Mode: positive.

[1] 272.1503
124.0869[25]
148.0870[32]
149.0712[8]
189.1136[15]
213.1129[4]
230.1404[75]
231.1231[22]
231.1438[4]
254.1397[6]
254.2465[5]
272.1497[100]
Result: Ion formula C14H18N5O+; adduct and structure open. Another ion of the same compound would help confirm this. Confidence 0.97. Observed at 5.9 min.
Peak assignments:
- 124.0869 C6H10N3+
- 148.0870 C8H10N3+
- 149.0712 C8H9N2O+
- 189.1136 C10H13N4+
- 213.1129 C12H13N4+
- 230.1404 C12H16N5+
- 254.1397 C14H16N5+
- 272.1497 precursor

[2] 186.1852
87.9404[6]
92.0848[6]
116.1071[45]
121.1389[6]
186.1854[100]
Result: Likely formula C11H23NO ([M+H]+, ion C11H24NO+). Confidence 0.90. Observed at 2.5 min.
Peak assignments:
- 116.1071 C6H14NO+
- 186.1854 precursor

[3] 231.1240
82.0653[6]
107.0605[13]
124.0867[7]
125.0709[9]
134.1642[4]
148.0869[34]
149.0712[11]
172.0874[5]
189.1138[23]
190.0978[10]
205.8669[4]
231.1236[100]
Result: Ion formula C12H15N4O+; adduct and structure open. Confidence 1.00. Observed at 5.8 min.
Peak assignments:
- 82.0653 C5H8N+
- 107.0605 C6H7N2+
- 124.0867 C6H10N3+
- 125.0709 C6H9N2O+
- 148.0869 C8H10N3+
- 149.0712 C8H9N2O+
- 172.0874 C10H10N3+
- 189.1138 C10H13N4+
- 190.0978 C10H12N3O+
- 231.1236 precursor

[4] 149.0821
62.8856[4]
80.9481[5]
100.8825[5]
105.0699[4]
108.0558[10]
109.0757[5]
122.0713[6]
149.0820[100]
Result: Ion formula C7H9N4+; adduct and structure open. Confidence 0.98. Observed at 5.7 min.
Peak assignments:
- 108.0558 C5H6N3+
- 109.0757 C6H9N2+
- 122.0713 C6H8N3+
- 149.0820 precursor

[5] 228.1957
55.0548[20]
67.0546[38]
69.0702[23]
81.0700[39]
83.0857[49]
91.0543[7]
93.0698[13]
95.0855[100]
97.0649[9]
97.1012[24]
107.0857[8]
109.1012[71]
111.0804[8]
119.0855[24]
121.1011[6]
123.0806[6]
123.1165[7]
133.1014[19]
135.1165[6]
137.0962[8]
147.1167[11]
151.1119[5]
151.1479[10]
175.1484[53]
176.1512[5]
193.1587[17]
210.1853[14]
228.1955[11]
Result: Ion formula C13H26NO2+; adduct and structure open. Class: Fatty Acyls. Confidence 1.00. Observed at 10.3 min.
Peak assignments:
- 55.0548 C4H7+
- 67.0546 C5H7+
- 69.0702 C5H9+
- 81.0700 C6H9+
- 83.0857 C6H11+
- 91.0543 C7H7+
- 93.0698 C7H9+
- 95.0855 C7H11+
- 97.0649 C6H9O+
- 97.1012 C7H13+
- 107.0857 C8H11+
- 109.1012 C8H13+
- 111.0804 C7H11O+
- 119.0855 C9H11+
- 121.1011 C9H13+
- 123.0806 C8H11O+
- 123.1165 C9H15+
- 133.1014 C10H13+
- 135.1165 C10H15+
- 147.1167 C11H15+
- 151.1119 C10H15O+
- 151.1479 C11H19+
- 175.1484 C13H19+
- 193.1587 C13H21O+
- 210.1853 C13H24NO+
- 228.1955 precursor

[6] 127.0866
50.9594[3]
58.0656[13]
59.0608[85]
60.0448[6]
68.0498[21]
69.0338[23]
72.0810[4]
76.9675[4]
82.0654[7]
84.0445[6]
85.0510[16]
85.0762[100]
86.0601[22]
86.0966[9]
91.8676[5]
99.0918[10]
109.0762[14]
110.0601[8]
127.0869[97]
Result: Ion formula C6H11N2O+; adduct and structure open. Confidence 1.00. Observed at 5.9 min.
Peak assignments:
- 58.0656 C3H8N+
- 59.0608 C2H7N2+
- 60.0448 C2H6NO+
- 68.0498 C4H6N+
- 69.0338 C4H5O+
- 72.0810 C4H10N+
- 82.0654 C5H8N+
- 84.0445 C4H6NO+
- 85.0762 C4H9N2+
- 86.0601 C4H8NO+
- 99.0918 C5H11N2+
- 109.0762 C6H9N2+
- 110.0601 C6H8NO+
- 127.0869 precursor

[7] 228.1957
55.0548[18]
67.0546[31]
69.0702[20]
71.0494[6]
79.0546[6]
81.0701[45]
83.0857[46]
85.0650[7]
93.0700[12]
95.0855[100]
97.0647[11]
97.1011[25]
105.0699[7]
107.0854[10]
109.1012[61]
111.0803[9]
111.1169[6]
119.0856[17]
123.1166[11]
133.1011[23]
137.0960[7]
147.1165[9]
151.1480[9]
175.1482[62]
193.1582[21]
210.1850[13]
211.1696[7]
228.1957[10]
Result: Ion formula C13H26NO2+; adduct and structure open. Confidence 1.00. Observed at 2.3 min.
Peak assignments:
- 55.0548 C4H7+
- 67.0546 C5H7+
- 69.0702 C5H9+
- 71.0494 C4H7O+
- 79.0546 C6H7+
- 81.0701 C6H9+
- 83.0857 C6H11+
- 85.0650 C5H9O+
- 93.0700 C7H9+
- 95.0855 C7H11+
- 97.0647 C6H9O+
- 97.1011 C7H13+
- 105.0699 C8H9+
- 107.0854 C8H11+
- 109.1012 C8H13+
- 111.0803 C7H11O+
- 111.1169 C8H15+
- 119.0856 C9H11+
- 123.1166 C9H15+
- 133.1011 C10H13+
- 147.1165 C11H15+
- 151.1480 C11H19+
- 175.1482 C13H19+
- 193.1582 C13H21O+
- 210.1850 C13H24NO+
- 211.1696 C13H23O2+
- 228.1957 precursor

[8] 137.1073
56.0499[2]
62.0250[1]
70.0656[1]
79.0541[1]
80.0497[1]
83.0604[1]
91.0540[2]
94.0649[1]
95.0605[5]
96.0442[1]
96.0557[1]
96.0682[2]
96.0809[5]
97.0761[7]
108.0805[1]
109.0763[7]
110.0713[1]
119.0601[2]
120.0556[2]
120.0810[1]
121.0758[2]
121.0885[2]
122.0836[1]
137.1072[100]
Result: Ion formula C8H13N2+; adduct and structure open. Confidence 1.00. Observed at 5.9 min.
Peak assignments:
- 56.0499 C3H6N+
- 70.0656 C4H8N+
- 79.0541 C6H7+
- 80.0497 C5H6N+
- 83.0604 C4H7N2+
- 91.0540 C7H7+
- 94.0649 C6H8N+
- 95.0605 C5H7N2+
- 96.0809 C6H10N+
- 97.0761 C5H9N2+
- 108.0805 C7H10N+
- 109.0763 C6H9N2+
- 120.0810 C8H10N+
- 121.0758 C7H9N2+
- 121.0885 C8H11N+•
- 122.0836 C7H10N2+•
- 137.1072 precursor

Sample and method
Mass spectrometer: Q Exactive
Study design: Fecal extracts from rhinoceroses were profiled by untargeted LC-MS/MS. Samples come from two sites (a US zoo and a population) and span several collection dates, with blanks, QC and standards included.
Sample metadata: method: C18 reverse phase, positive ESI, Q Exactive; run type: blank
Dataset: SD Zoo - Rhino fecal samples 2019
Keywords: Rhino, fecal
Repository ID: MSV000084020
